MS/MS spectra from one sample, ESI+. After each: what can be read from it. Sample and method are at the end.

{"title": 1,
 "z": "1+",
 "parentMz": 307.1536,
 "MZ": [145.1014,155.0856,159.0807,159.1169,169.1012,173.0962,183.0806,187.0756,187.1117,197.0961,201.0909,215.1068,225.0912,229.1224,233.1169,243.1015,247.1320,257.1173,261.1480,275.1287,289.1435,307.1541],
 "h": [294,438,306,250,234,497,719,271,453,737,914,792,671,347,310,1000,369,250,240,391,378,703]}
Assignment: Ion formula C17H23O5+; adduct and structure open. Confidence 1.00. RT 6.2 min.
Fragment ions: 145.1014: C11H13+; 155.0856: C12H11+; 159.0807: C11H11O+; 159.1169: C12H15+; 169.1012: C13H13+; 173.0962: C12H13O+; 187.0756: C12H11O2+; 187.1117: C13H15O+; 197.0961: C14H13O+; 201.0909: C13H13O2+; 215.1068: C14H15O2+ (loss of C3H8O3); 225.0912: C15H13O2+ (loss of C2H10O3); 229.1224: C15H17O2+ (loss of C2H6O3); 233.1169: C14H17O3+ (loss of C3H6O2); 243.1015: C15H15O3+ (loss of C2H8O2); 247.1320: C15H19O3+ (loss of C2H4O2); 257.1173: C16H17O3+ (loss of CH6O2); 261.1480: C16H21O3+ (loss of CH2O2); 275.1287: C16H19O4+ (loss of CH4O); 289.1435: C17H21O4+ (loss of H2O); 307.1541: precursor

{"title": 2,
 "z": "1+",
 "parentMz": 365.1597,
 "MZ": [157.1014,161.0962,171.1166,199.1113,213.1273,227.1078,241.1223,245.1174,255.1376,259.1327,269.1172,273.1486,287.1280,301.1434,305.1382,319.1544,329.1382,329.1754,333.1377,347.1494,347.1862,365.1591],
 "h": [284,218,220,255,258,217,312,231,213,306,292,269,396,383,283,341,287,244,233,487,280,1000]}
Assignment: Ion formula C19H25O7+; adduct and structure open. Confidence 1.00. RT 6.2 min.
Fragment ions: 157.1014: C12H13+; 161.0962: C11H13O+; 171.1166: C13H15+; 199.1113: C14H15O+; 213.1273: C15H17O+; 241.1223: C16H17O2+; 245.1174: C15H17O3+; 255.1376: C17H19O2+; 259.1327: C16H19O3+; 269.1172: C17H17O3+ (loss of C2H8O4); 273.1486: C17H21O3+ (loss of C2H4O4); 287.1280: C17H19O4+ (loss of C2H6O3); 301.1434: C18H21O4+ (loss of CH2O2 + H2O); 305.1382: C17H21O5+ (loss of C2H4O2); 319.1544: C18H23O5+ (loss of CH2O2); 329.1382: C19H21O5+ (loss of 2 H2O); 347.1494: C19H23O6+ (loss of H2O); 365.1591: precursor

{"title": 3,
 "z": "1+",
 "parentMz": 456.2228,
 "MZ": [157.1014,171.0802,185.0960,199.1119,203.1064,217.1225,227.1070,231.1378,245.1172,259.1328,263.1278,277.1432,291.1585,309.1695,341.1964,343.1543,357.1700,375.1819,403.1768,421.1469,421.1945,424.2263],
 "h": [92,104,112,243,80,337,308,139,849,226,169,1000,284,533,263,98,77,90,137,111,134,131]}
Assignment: Likely formula C22H30O9 ([M+NH4]+, ion C22H34NO9+). Likely class: Prenol lipids. Confidence 0.98. RT 6.2 min.
Fragment ions: 157.1014: C12H13+; 171.0802: C12H11O+; 185.0960: C13H13O+; 199.1119: C14H15O+; 203.1064: C13H15O2+; 217.1225: C14H17O2+; 227.1070: C15H15O2+; 231.1378: C15H19O2+; 245.1172: C15H17O3+; 259.1328: C16H19O3+; 263.1278: C15H19O4+; 277.1432: C16H21O4+; 291.1585: C17H23O4+; 309.1695: C17H25O5+; 341.1964: C18H29O6+; 343.1543: C20H23O5+; 357.1700: C21H25O5+ (loss of CH9NO4); 403.1768: C22H27O7+ (loss of 2 H2O + NH3)

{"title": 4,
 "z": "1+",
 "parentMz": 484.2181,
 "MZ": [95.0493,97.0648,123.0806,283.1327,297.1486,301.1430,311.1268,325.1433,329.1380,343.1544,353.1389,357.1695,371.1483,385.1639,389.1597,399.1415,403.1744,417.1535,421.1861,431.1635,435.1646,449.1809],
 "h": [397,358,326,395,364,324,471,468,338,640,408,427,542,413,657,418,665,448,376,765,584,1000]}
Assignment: Likely formula C23H30O10 ([M+NH4]+, ion C23H34NO10+). Confidence 0.93. RT 6.2 min.
Fragment ions: 95.0493: C6H7O+; 97.0648: C6H9O+; 123.0806: C8H11O+; 301.1430: C18H21O4+; 325.1433: C20H21O4+; 343.1544: C20H23O5+; 353.1389: C21H21O5+; 357.1695: C21H25O5+; 371.1483: C21H23O6+; 385.1639: C22H25O6+ (loss of CH9NO4); 389.1597: C21H25O7+ (loss of C2H9NO3); 403.1744: C22H27O7+ (loss of CH7NO3); 417.1535: C22H25O8+ (loss of CH9NO2); 421.1861: C22H29O8+ (loss of CH5NO2); 435.1646: C22H27O9+ (loss of CH7NO); 449.1809: C23H29O9+ (loss of H2O + NH3)

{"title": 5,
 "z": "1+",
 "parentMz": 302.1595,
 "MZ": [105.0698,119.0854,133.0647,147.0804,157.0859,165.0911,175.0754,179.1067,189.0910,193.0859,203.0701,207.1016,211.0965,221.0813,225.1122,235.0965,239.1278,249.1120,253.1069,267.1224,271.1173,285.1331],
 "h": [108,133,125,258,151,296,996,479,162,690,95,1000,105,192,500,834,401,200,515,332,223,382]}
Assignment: Likely formula C14H20O6 ([M+NH4]+, ion C14H24NO6+). Confidence 1.00. RT 6.2 min.
Fragment ions: 105.0698: C8H9+; 119.0854: C9H11+; 133.0647: C9H9O+; 147.0804: C10H11O+; 157.0859: C8H13O3+; 165.0911: C10H13O2+; 175.0754: C11H11O2+; 179.1067: C11H15O2+; 189.0910: C12H13O2+; 193.0859: C11H13O3+; 203.0701: C12H11O3+ (loss of C2H13NO3); 207.1016: C12H15O3+ (loss of C2H9NO3); 211.0965: C11H15O4+ (loss of C3H9NO2); 221.0813: C12H13O4+ (loss of C2H11NO2); 225.1122: C12H17O4+ (loss of C2H7NO2); 235.0965: C13H15O4+ (loss of CH9NO2); 239.1278: C13H19O4+ (loss of CH5NO2); 249.1120: C14H17O4+ (loss of 2 H2O + NH3); 253.1069: C13H17O5+ (loss of CH7NO); 267.1224: C14H19O5+ (loss of H2O + NH3); 271.1173: C13H19O6+ (loss of CH5N); 285.1331: C14H21O6+ (loss of NH3)

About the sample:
Source given for the study: environmental samples
Instrument: Q Exactive
Study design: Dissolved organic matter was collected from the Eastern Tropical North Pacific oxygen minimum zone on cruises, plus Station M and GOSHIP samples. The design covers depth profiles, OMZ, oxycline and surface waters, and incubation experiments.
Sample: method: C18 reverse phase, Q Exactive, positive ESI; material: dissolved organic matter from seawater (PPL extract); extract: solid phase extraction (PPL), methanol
Data set: Lab ETNP 2017 and 2018
